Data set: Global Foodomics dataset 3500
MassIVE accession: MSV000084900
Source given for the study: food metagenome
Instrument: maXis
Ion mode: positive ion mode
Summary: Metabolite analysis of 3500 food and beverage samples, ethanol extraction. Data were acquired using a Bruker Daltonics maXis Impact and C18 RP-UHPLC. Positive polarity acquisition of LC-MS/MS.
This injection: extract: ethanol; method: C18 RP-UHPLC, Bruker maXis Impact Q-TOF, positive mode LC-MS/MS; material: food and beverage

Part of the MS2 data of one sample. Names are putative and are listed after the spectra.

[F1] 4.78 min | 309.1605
194.0842 : 7 "C13H10N2+•"
195.0925 : 33 "C13H11N2+"
196.0955 : 4
207.0932 : 10 "C14H11N2+"
208.0930 : 2
221.1061 : 10
222.1123 : 2
235.0905 : 1
252.0907 : 2
253.0997 : 1
263.1548 : 2 "C18H19N2+ (loss of CH2O2)"
290.2082 : 2
307.2389 : 1
309.1610 : 100 "precursor"
[F2] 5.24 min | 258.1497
103.0559 : 5
107.0504 : 14 "C7H7O+"
112.0760 : 4 "C6H10NO+"
115.0543 : 6 "C9H7+"
117.0710 : 18 "C9H9+"
131.0495 : 13 "C9H7O+"
145.0659 : 28 "C10H9O+"
146.0707 : 4
151.1022 : 7
152.1079 : 7 "C9H14NO+"
155.0619 : 23
173.0605 : 100 "C11H9O2+ (loss of C5H11N)"
174.0639 : 10
258.1495 : 15 "precursor"
[F3] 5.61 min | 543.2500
135.0449 : 5 "C8H7O2+"
201.0552 : 26 "C12H9O3+"
202.0586 : 4
272.1287 : 100 "C16H18NO3+"
273.1318 : 19
[F4] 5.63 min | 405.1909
123.0452 : 18 "C7H7O2+"
137.0526 : 10
155.0718 : 13 "C8H11O3+"
158.0708 : 8
163.0776 : 13
167.0712 : 100 "C9H11O3+"
173.0962 : 35 "C12H13O+"
181.0504 : 22 "C9H9O4+"
181.0858 : 19 "C10H13O3+"
183.0674 : 8
195.1024 : 29 "C11H15O3+"
201.0914 : 42 "C13H13O2+"
233.1176 : 10 "C14H17O3+"
251.1237 : 11
[F5] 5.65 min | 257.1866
84.0814 : 5 "C5H10N+"
86.0977 : 15 "C5H12N+"
112.0767 : 43 "C6H10NO+"
126.0920 : 45 "C7H12NO+"
127.0996 : 25
128.1018 : 4
133.0651 : 17 "C9H9O+"
140.1076 : 100 "C8H14NO+"
141.1122 : 11
154.1228 : 24 "C9H16NO+"
168.1395 : 5 "C10H18NO+ (loss of C3H7NO2)"
182.1553 : 6 "C11H20NO+ (loss of C2H5NO2)"
210.1848 : 19
257.1868 : 77 "precursor"
[F6] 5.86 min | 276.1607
115.0544 : 30 "C9H7+"
117.0701 : 4 "C9H9+"
135.0446 : 100 "C8H7O2+"
136.0478 : 7
143.0494 : 30 "C10H7O+"
144.0542 : 3
145.0651 : 7 "C10H9O+"
150.0562 : 5 "C8H8NO2+"
159.0448 : 9 "C10H7O2+"
171.0448 : 24
173.0596 : 9 "C11H9O2+"
201.0552 : 79
202.0594 : 9
274.1442 : 7
[F7] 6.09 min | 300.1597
103.0547 : 26 "C8H7+"
124.0762 : 12 "C7H10NO+"
131.0494 : 100 "C9H7O+"
132.0531 : 6
135.0450 : 5 "C8H7O2+"
137.0600 : 6 "C8H9O2+"
141.0702 : 28 "C11H9+"
142.0744 : 4
161.0597 : 19 "C10H9O2+"
169.0653 : 30 "C12H9O+"
170.0689 : 4
197.0610 : 7 "C13H9O2+"
199.0764 : 9 "C13H11O2+"
227.0695 : 9
[F8] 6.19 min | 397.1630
176.0446 : 3
201.0531 : 11 "C10H10NaO3+"
216.0766 : 100 "C11H13NaO3+•"
217.0802 : 13
234.0866 : 4
397.1630 : 32 "precursor"
[F9] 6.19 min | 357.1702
103.0552 : 6 "C8H7+"
105.0706 : 13 "C8H9+"
118.0420 : 20 "C8H6O+•"
124.0525 : 11 "C7H8O2+•"
133.0651 : 38 "C9H9O+"
134.0711 : 8
135.0802 : 9 "C9H11O+"
150.0679 : 24 "C9H10O2+•"
151.0745 : 8
161.0608 : 8 "C10H9O2+"
164.0835 : 6
165.0916 : 37 "C10H13O2+"
193.0867 : 100 "C11H13O3+"
194.0897 : 10
[F10] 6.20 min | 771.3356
216.0763 : 12 "C11H13NaO3+•"
217.0815 : 2
397.1629 : 100 "C21H26NaO6+"
398.1664 : 25
399.1687 : 4
[F11] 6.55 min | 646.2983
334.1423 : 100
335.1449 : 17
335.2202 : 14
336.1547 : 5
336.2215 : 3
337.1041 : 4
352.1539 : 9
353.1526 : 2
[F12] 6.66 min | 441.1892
176.0446 : 3
193.0862 : 7
194.0900 : 3
201.0530 : 12 "C10H10NaO3+"
203.0698 : 2
216.0764 : 100 "C11H13NaO3+•"
217.0809 : 15
234.0864 : 3
272.0572 : 4
441.1896 : 40 "precursor"
[F13] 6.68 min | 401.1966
105.0706 : 10 "C8H9+"
118.0420 : 12 "C8H6O+•"
124.0525 : 8
133.0654 : 29 "C9H9O+"
134.0711 : 6
135.0805 : 7 "C9H11O+"
150.0681 : 16 "C9H10O2+•"
151.0747 : 5
161.0603 : 10 "C10H9O2+"
165.0915 : 32 "C10H13O2+"
192.0788 : 5
193.0865 : 100 "C11H13O3+"
194.0900 : 12
208.1106 : 20 "C12H16O3+•"
[F14] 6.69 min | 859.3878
216.0764 : 11 "C11H13NaO3+•"
217.0815 : 2
441.1895 : 100 "C23H30NaO7+"
442.1928 : 25
443.1962 : 4
[F15] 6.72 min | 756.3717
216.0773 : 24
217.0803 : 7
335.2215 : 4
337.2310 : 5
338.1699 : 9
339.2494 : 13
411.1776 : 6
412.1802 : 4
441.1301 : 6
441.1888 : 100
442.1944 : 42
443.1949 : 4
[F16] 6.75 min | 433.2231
154.0636 : 14 "C8H10O3+•"
166.0629 : 13 "C9H10O3+•"
169.0859 : 28 "C9H13O3+"
181.0868 : 100 "C10H13O3+"
193.0871 : 20 "C11H13O3+"
194.0959 : 13
195.0660 : 24 "C10H11O4+"
195.1009 : 21
209.1188 : 27 "C12H17O3+"
216.1153 : 66 "C14H16O2+•"
217.1195 : 13
232.1095 : 18 "C14H16O3+•"
247.1330 : 42 "C15H19O3+"
265.1437 : 17 "C15H21O4+"
[F17] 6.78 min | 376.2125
105.0708 : 9 "C8H9+"
133.0649 : 24 "C9H9O+"
134.0731 : 4
137.0607 : 37 "C8H9O2+"
165.0916 : 100 "C10H13O2+"
166.0959 : 9
312.2579 : 2
[F18] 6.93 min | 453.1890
105.0705 : 4 "C8H9+"
118.0421 : 5
124.0525 : 4
133.0656 : 12 "C9H9O+"
135.0806 : 2 "C9H11O+"
150.0679 : 6
151.0752 : 3 "C9H11O2+"
161.0601 : 4 "C10H9O2+"
165.0918 : 19 "C10H13O2+"
166.0947 : 2
178.0989 : 5
193.0865 : 100 "C11H13O3+"
194.0900 : 14
393.1678 : 3 "C22H26NaO5+ (loss of C2H4O2)"
[F19] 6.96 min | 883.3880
193.0867 : 100 "C11H13O3+"
194.0898 : 13
371.1865 : 3
393.1683 : 35 "C22H26NaO5+"
394.1714 : 9
453.1890 : 32 "C24H30NaO7+"
454.1924 : 9
[F20] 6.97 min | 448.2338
105.0699 : 4 "C8H9+"
118.0421 : 4
124.0509 : 5
133.0651 : 12 "C9H9O+"
134.0714 : 2
135.0812 : 3 "C9H11O+"
150.0691 : 6
161.0614 : 4
163.0754 : 2 "C10H11O2+"
165.0917 : 17 "C10H13O2+"
178.0996 : 5
193.0865 : 100 "C11H13O3+"
194.0894 : 10

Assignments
F1 (309.1605): C19H21N2O2+; most likely C19H20N2O2 as [M+H]+. No structure assigned.
Chance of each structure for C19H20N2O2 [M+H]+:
  6-(acridin-9-ylamino)hexanoic acid, O=C(O)CCCCCNc1c2ccccc2nc2ccccc12, p=0.19
  5-(2-methyl-3-pyridin-3-ylindol-1-yl)pentanoic acid, Cc1c(-c2cccnc2)c2ccccc2n1CCCCC(=O)O, p=0.05
  5-(acridin-9-ylamino)pentyl formate, O=COCCCCCNc1c2ccccc2nc2ccccc12, p=0.04
  none of these, p=0.72
F2 (258.1497): Composition C16H20NO2+; not identified further.
F3 (543.2500): Composition C32H35N2O6+; not identified further.
F4 (405.1909): C22H28O7, seen as [M+H]+. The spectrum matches Fragransin B2, COc1cc(C2OC(c3cc(OC)c(O)c(OC)c3)C(C)C2C)cc(OC)c1O (MSI level 2).
F5 (257.1866): C13H25N2O3+; most likely C13H24N2O3 as [M+H]+. No structure assigned.
F6 (276.1607): Composition C16H22NO3+; not identified further.
F7 (300.1597): C18H22NO3+; most likely C18H21NO3 as [M+H]+. No structure assigned. Likely class: Benzodioxoles.
F8 (397.1630): Neutral formula C21H26O6 ([M+Na]+); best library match 4-[2-(2,6-dimethoxy-4-prop-2-enylphenoxy)-1-hydroxypropyl]-2-methoxyphenol, SMILES C=CCc1cc(OC)c(OC(C)C(O)c2ccc(O)c(OC)c2)c(OC)c1. Class: Lignans, neolignans and related compounds. May be an in-source fragment of F10.
F9 (357.1702): C21H26O6, seen as [M+H-H2O]+. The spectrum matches 4-[2-(2,6-dimethoxy-4-prop-2-enylphenoxy)-1-hydroxypropyl]-2-methoxyphenol, C=CCc1cc(OC)c(OC(C)C(O)c2ccc(O)c(OC)c2)c(OC)c1 (MSI level 2).
F10 (771.3356): Composition C42H52NaO12+; not identified further.
F11 (646.2983): No confident match or formula.
F12 (441.1892): Neutral formula C23H30O7 ([M+Na]+); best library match 2-(4-Allyl-2,6-dimethoxyphenoxy)-1-(3,4,5-trimethoxyphenyl)-1-propanol, SMILES C=CCc1cc(OC)c(OC(C)C(O)c2cc(OC)c(OC)c(OC)c2)c(OC)c1. Class: Lignans, neolignans and related compounds. Possibly an in-source product of F14.
F13 (401.1966): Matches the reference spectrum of 2-(4-Allyl-2,6-dimethoxyphenoxy)-1-(3,4,5-trimethoxyphenyl)-1-propanol. Formula C23H30O7, ion [M+H-H2O]+, structure C=CCc1cc(OC)c(OC(C)C(O)c2cc(OC)c(OC)c(OC)c2)c(OC)c1. Class: Lignans, neolignans and related compounds.
F14 (859.3878): Composition C46H60NaO14+; not identified further.
F15 (756.3717): Unknown.
F16 (433.2231): 3,4-dimethyl-2,5-bis(3,4,5-trimethoxyphenyl)oxolane, C24H32O7, [M+H]+, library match (level 2). SMILES COc1cc(C2OC(c3cc(OC)c(OC)c(OC)c3)C(C)C2C)cc(OC)c1OC. (Lignans, neolignans and related compounds / Furanoid lignans)
F17 (376.2125): Composition C21H30NO5+; not identified further. Likely class: Phenols.
F18 (453.1890): C24H30O7, seen as [M+Na]+. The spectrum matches 2-(4-Allyl-2,6-dimethoxyphenoxy)-1-(3,4-dimethoxyphenyl)propyl acetate, c1cc(C(OC(C)=O)C(C)Oc2c(OC)cc(CC=C)cc2OC)cc(OC)c1OC (MSI level 2). Belongs to Benzene and substituted derivatives. May be an in-source fragment of F19.
F19 (883.3880): Composition C48H60NaO14+; not identified further. Likely class: Benzene and substituted derivatives.
Chance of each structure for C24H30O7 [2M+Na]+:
  C=CCc1cc(OC)c(OC(C)C(OC(C)=O)c2ccc(OC)c(OC)c2)c(OC)c1, p=0.30
  C=CCc1ccc(OC)c(OC(C)C(OC(C)=O)c2ccc(OC)c(OC)c2)c1OC, p=0.16
  Piperkadsin b, C=CCC1(C(C)C(OC(C)=O)c2ccc(OC)c(OC)c2)C=C(OC)C(OC)=CC1=O, p=0.06
  none of these, p=0.48
F20 (448.2338): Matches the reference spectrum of 2-(4-Allyl-2,6-dimethoxyphenoxy)-1-(3,4-dimethoxyphenyl)propyl acetate. Formula C24H30O7, ion [M+NH4]+, structure C=CCc1cc(OC)c(OC(C)C(OC(C)=O)c2ccc(OC)c(OC)c2)c(OC)c1. Class: Benzenoids / Benzene and substituted derivatives.
